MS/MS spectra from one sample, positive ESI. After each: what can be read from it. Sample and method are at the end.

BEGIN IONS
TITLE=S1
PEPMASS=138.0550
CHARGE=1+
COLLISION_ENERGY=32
69.034 21 C4H5O+ (loss of C3H3NO)
82.065 9 C5H8N+ (loss of C2O2)
96.044 85 C5H6NO+ (loss of C2H2O)
97.029 7 C5H5O2+ (loss of C2H3N)
110.060 7 C6H8NO+ (loss of CO)
138.055 100 C7H8NO2+ precursor
END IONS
Composition C7H8NO2+; not identified further. Observed at 0.7 min.

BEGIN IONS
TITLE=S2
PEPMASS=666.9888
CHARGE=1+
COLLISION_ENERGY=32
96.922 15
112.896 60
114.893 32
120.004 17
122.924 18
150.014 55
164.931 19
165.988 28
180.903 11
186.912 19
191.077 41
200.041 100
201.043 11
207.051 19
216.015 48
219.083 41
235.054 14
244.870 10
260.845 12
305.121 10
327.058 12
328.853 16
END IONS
Unassigned. Observed at 0.6 min.

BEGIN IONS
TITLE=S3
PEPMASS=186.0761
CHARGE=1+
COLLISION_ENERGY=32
60.045 6 C2H6NO+
80.050 2
81.034 3
84.044 5 C4H6NO+
96.044 15 C5H6NO+ (loss of C3H6O3)
97.029 7 C5H5O2+ (loss of C3H7NO2)
98.060 18 C5H8NO+ (loss of C3H4O3)
99.044 2
108.045 4
109.029 6 C6H5O2+ (loss of C2H7NO2)
124.040 3
126.055 42 C6H8NO2+ (loss of C2H4O2)
127.039 7 C6H7O3+ (loss of C2H5NO)
138.055 100 C7H8NO2+ (loss of CH4O2)
144.066 72 C6H10NO3+ (loss of C2H2O)
168.066 20 C8H10NO3+ (loss of H2O)
186.076 34 C8H12NO4+ precursor
END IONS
Composition C8H12NO4+; not identified further. Possibly formed in the source. Observed at 0.7 min.

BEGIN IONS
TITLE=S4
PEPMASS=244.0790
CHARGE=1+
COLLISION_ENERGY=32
61.015 1
61.023 1
84.044 1 C4H6NO+
124.037 1 C4H7NNaO2+
143.031 1 C4H8NaO4+
148.037 1
226.068 13 C8H13NNaO5+ (loss of H2O)
244.079 100 C8H15NNaO6+ precursor
END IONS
Composition C8H15NNaO6+; not identified further. Class: Organooxygen compounds. Observed at 0.7 min.

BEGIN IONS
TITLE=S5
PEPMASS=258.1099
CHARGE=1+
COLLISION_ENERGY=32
86.096 5 C5H12N+
104.107 100 C5H14NO+
125.001 13 C2H6O4P+
184.074 9 C5H15NO4P+ (loss of C3H6O2)
258.110 34 C8H21NO6P+ precursor
END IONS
Glycero-3-phosphocholine, C8H20NO6P, [M+H]+, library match (level 2). SMILES C[N+](C)(C)CCOP(=O)([O-])OCC(O)CO. Observed at 0.7 min.

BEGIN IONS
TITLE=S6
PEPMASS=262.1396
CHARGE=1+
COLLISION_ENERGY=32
70.065 4
84.081 100 C5H10N+
101.107 6 C5H13N2+
129.102 30 C6H13N2O+
130.086 5 C6H12NO2+
130.106 3
147.113 6 C6H15N2O2+
158.137 16
164.930 4
175.021 2
244.133 3
245.114 19 C10H17N2O5+ (loss of NH3)
END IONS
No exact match. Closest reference: Lysyl-serine, NCCCCC(N)C(=O)NC(CO)C(=O)O ([M+H]+ 234.1448), shifted by +27.9949 (+CO). So [M+H]+ of C10H19N3O5. The link is tentative. Observed at 0.6 min.

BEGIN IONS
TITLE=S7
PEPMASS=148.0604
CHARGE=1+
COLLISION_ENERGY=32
70.041 2
84.044 100 C4H6NO+ (loss of CH2O2 + H2O)
85.048 3
90.028 3
102.055 36 C4H8NO2+ (loss of CH2O2)
130.050 33 C5H8NO3+ (loss of H2O)
148.061 8 C5H10NO4+ precursor
END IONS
[M+H]+ of C5H9NO4: glutamic acid, NC(CCC(=O)O)C(=O)O. Observed at 0.7 min.
Structure candidates for C5H9NO4 [M+H]+, most likely first: glutamic acid, NC(CCC(=O)O)C(=O)O (94%); not listed (6%)

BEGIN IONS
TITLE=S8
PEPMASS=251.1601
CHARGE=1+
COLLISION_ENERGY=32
70.065 6 C4H8N+
72.081 100 C4H10N+
89.108 4 C4H13N2+
114.091 4 C6H12NO+
126.091 3
131.119 3
162.077 2
197.129 2
198.113 33 C10H16NO3+ (loss of 2 H2O + NH3)
215.139 20 C10H19N2O3+ (loss of 2 H2O)
216.123 37 C10H18NO4+ (loss of H2O + NH3)
233.150 21 C10H21N2O4+ (loss of H2O)
234.134 20 C10H20NO5+ (loss of NH3)
251.160 82 C10H23N2O5+ precursor
END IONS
Likely formula C10H22N2O5 ([M+H]+, ion C10H23N2O5+). Observed at 0.6 min.
Structure candidates for C10H22N2O5 [M+H]+, most likely first: NCCCCNCC(=O)C(O)C(O)C(O)CO (in silico) (5%); NCCCCNC1C(O)OC(CO)C(O)C1O (in silico) (4%); NCCCCNCC1(O)OC(CO)C(O)C1O (in silico) (4%); NCCCCNC(C=O)C(O)C(O)C(O)CO (in silico) (3%); not listed (84%)

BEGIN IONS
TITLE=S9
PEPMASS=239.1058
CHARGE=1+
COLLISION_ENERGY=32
70.065 1 C4H8N+
84.081 1 C5H10N+
88.076 4 C4H10NO+
112.099 2
128.094 1
131.118 13 C6H15N2O+
143.117 1 C7H15N2O+ (loss of CH4O3S)
152.038 2 C4H10NO3S+ (loss of C4H9NO)
164.038 1 C5H10NO3S+ (loss of C3H9NO)
179.832 1
221.092 1
239.106 100 C8H19N2O4S+ precursor
END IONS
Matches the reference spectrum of 4-(2-Hydroxyethyl)-1-piperazineethanesulfonic acid. Formula C8H18N2O4S, ion [M+H]+, structure O=S(=O)([O-])CCN1CC[NH+](CCO)CC1. Observed at 0.7 min.

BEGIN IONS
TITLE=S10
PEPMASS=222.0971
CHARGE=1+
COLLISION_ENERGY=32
60.045 6 C2H6NO+
84.044 25 C4H6NO+
96.045 10 C5H6NO+
97.028 5 C5H5O2+
98.060 10 C5H8NO+
108.044 2
109.029 4 C6H5O2+
126.055 86 C6H8NO2+ (loss of C2H8O4)
127.039 4 C6H7O3+ (loss of C2H9NO3)
138.055 100 C7H8NO2+ (loss of CH8O4)
144.066 49 C6H10NO3+ (loss of C2H6O3)
168.066 25 C8H10NO3+ (loss of 3 H2O)
186.076 28 C8H12NO4+ (loss of 2 H2O)
204.087 22 C8H14NO5+ (loss of H2O)
END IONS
[M+H]+, C8H15NO6, CC(O)=NC1C(O)OC(CO)C(O)C1O, N-acetylglucosamine [level 2] Could also be N-Acetyl-D-Mannosamine (CC(O)=NC(C=O)C(O)C(O)C(O)CO). Observed at 0.7 min.

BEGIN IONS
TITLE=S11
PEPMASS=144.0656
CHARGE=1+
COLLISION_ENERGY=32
55.018 3 C3H3O+ (loss of C3H7NO2)
69.034 12 C4H5O+ (loss of C2H5NO2)
70.065 8 C4H8N+ (loss of C2H2O3)
71.049 4 C4H7O+ (loss of C2H3NO2)
72.045 5 C3H6NO+ (loss of C3H4O2)
80.049 2 C5H6N+ (loss of CH2O2 + H2O)
81.034 6 C5H5O+ (loss of CH5NO2)
83.013 3 C4H3O2+ (loss of C2H7NO)
83.049 5 C5H7O+ (loss of CH3NO2)
84.044 4 C4H6NO+ (loss of C2H4O2)
85.029 7 C4H5O2+ (loss of C2H5NO)
96.045 3 C5H6NO+ (loss of CH4O2)
97.029 6 C5H5O2+ (loss of CH5NO)
98.024 4 C4H4NO2+ (loss of C2H6O)
98.060 23 C5H8NO+ (loss of CH2O2)
99.044 17 C5H7O2+ (loss of CH3NO)
101.023 3 C4H5O3+ (loss of C2H5N)
109.028 7 C6H5O2+ (loss of H2O + NH3)
112.087 3
114.056 3 C5H8NO2+ (loss of CH2O)
126.055 11 C6H8NO2+ (loss of H2O)
144.066 100 C6H10NO3+ precursor
END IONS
Composition C6H10NO3+; not identified further. Possibly formed in the source. Observed at 0.7 min.

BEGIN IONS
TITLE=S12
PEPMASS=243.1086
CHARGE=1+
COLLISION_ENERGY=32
106.951 70
110.071 100 C5H8N3+
138.066 4 C6H8N3O+
156.077 5 C6H10N3O2+ (loss of C3H5NO2)
174.939 5
225.098 19 C9H13N4O3+ (loss of H2O)
236.266 2
243.110 20 C9H15N4O4+ precursor
END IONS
Composition C9H15N4O4+; not identified further. Observed at 0.6 min.

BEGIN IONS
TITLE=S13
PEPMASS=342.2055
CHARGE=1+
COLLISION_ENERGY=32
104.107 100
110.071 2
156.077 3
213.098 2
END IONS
No confident match or formula. Observed at 0.6 min.

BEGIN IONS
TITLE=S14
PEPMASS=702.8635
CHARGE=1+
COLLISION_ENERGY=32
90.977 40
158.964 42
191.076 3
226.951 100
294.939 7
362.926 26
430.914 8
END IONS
Not annotated. Observed at 0.6 min.

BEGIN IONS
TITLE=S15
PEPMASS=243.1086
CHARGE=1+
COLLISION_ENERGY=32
69.034 12 C4H5O+
81.034 18 C5H5O+
84.045 5 C4H6NO+
97.028 71 C5H5O2+
98.984 35
99.044 9 C5H7O2+
109.029 16 C6H5O2+
110.071 100 C5H8N3+
127.039 48 C6H7O3+
129.055 6 C6H9O3+
130.050 8 C5H8NO3+
138.066 5 C6H8N3O+
147.065 6 C6H11O4+ (loss of C3H4N4)
156.077 7 C6H10N3O2+ (loss of C3H5NO2)
162.055 5
176.993 5
179.081 7
183.087 7 C7H11N4O2+ (loss of C2H4O2)
208.061 9
225.098 24 C9H13N4O3+ (loss of H2O)
226.069 9
243.108 24 C9H15N4O4+ precursor
END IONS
Composition C9H15N4O4+; not identified further. Observed at 0.7 min.

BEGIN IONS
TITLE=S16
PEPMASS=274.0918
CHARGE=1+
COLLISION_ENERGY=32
60.045 15 C2H6NO+
84.045 9 C4H6NO+
102.055 12 C4H8NO2+
103.039 10 C4H7O3+
120.045 11 C7H6NO+
121.028 100 C7H5O2+
123.044 10 C7H7O2+
138.055 13 C7H8NO2+
150.055 18 C8H8NO2+
151.039 26 C8H7O3+
166.050 15 C8H8NO3+
167.034 68 C8H7O4+
172.060 15 C7H10NO4+
178.050 13 C9H8NO3+ (loss of C2H8O4)
179.034 26 C9H7O4+ (loss of C2H9NO3)
196.061 23 C9H10NO4+ (loss of C2H6O3)
197.044 49 C9H9O5+ (loss of C2H7NO2)
214.071 20 C9H12NO5+ (loss of C2H4O2)
215.055 12 C9H11O6+ (loss of C2H5NO)
232.081 13 C9H14NO6+ (loss of C2H2O)
256.082 10 C11H14NO6+ (loss of H2O)
274.092 54 C11H16NO7+ precursor
END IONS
Composition C11H16NO7+; not identified further. Observed at 0.7 min.

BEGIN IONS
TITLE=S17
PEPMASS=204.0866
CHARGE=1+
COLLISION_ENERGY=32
60.045 5 C2H6NO+
84.044 18 C4H6NO+
96.044 10 C5H6NO+
97.029 5 C5H5O2+
98.060 11 C5H8NO+
108.045 2
109.029 4 C6H5O2+ (loss of C2H9NO3)
124.040 6 C6H6NO2+ (loss of C2H8O3)
126.055 57 C6H8NO2+ (loss of C2H6O3)
127.039 4
138.055 100 C7H8NO2+ (loss of CH6O3)
144.066 47 C6H10NO3+ (loss of C2H4O2)
168.066 16 C8H10NO3+ (loss of 2 H2O)
170.045 5 C7H8NO4+ (loss of CH6O)
186.076 13 C8H12NO4+ (loss of H2O)
204.090 7
END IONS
Composition C8H14NO5+; not identified further. Observed at 0.7 min.

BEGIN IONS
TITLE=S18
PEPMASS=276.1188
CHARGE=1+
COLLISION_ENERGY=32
84.044 24 C4H6NO+
84.081 73 C5H10N+
102.055 3
129.067 4 C5H9N2O2+
129.102 8 C6H13N2O+
130.051 25
130.086 80 C6H12NO2+
147.077 3
147.113 100 C6H15N2O2+
167.117 16 C9H15N2O+
195.077 2
213.124 16
223.071 4 C10H11N2O4+ (loss of 2 H2O + NH3)
240.098 4 C10H14N3O4+ (loss of 2 H2O)
241.082 14 C10H13N2O5+ (loss of H2O + NH3)
258.100 10
259.129 18
END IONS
Likely formula C10H17N3O6 ([M+H]+, ion C10H18N3O6+). Observed at 0.7 min.

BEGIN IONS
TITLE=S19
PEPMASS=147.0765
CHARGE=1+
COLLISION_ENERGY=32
84.045 100 C4H6NO+ (loss of CH5NO2)
84.081 26
88.047 2
90.055 5
101.071 3 C4H9N2O+ (loss of CH2O2)
102.055 27 C4H8NO2+ (loss of CH3NO)
130.050 60 C5H8NO3+ (loss of NH3)
130.084 13
END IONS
[M+H]+, C5H10N2O3, N=C(O)CCC(N)C(=O)O, Glutamine [level 2]. Observed at 0.7 min.

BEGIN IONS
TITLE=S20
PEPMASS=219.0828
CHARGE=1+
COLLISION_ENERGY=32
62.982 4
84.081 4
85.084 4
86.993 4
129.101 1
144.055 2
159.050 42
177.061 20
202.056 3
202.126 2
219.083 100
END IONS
Unknown. Observed at 0.6 min.

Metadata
Organism or sample type: Homo sapiens
Acquired on: Thermo Q Exactive HF-X Orbitrap
Sample metadata: material: seminal plasma; birth outcome: Not-live birth; clinical group: normal semen quality; seminal quality: NSQ; chromatography: Reversed phase; Acquity UPLC HSS T3 C18 (100 x 2.1mm, 1.8um)
Data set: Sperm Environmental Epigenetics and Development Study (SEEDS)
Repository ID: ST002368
